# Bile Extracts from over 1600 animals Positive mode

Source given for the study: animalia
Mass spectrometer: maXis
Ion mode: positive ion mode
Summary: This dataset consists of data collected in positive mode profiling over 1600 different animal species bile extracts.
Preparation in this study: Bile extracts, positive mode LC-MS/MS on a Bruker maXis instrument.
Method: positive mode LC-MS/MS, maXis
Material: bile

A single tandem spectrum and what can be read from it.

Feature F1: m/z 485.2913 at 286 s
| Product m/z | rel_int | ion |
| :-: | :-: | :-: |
| 147.1184 | 36 | C11H15+ |
| 161.1346 | 33 | C12H17+ |
| 173.1343 | 17 | C13H17+ |
| 201.1640 | 16 | C15H21+ |
| 203.1799 | 28 | C15H23+ |
| 213.1644 | 30 | C16H21+ |
| 215.1788 | 16 | C16H23+ |
| 231.1758 | 33 | C16H23O+ |
| 243.2137 | 16 |  |
| 255.2099 | 18 | C19H27+ |
| 257.2274 | 18 | C19H29+ |
| 351.3034 | 100 |  |
| 352.3083 | 26 |  |
| 369.3138 | 60 |  |
-> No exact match. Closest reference: a known compound, CC(CCC(CCO)OS(=O)(=O)O)C1CCC2C3C(O)CC4CC(O)CCC4(C)C3CC(O)C12C ([M+H-H2O]+ 501.2881), shifted by -15.9949 (-O). 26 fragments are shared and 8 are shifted. That gives C26H45O6S+. Treat the relationship as a lead only.
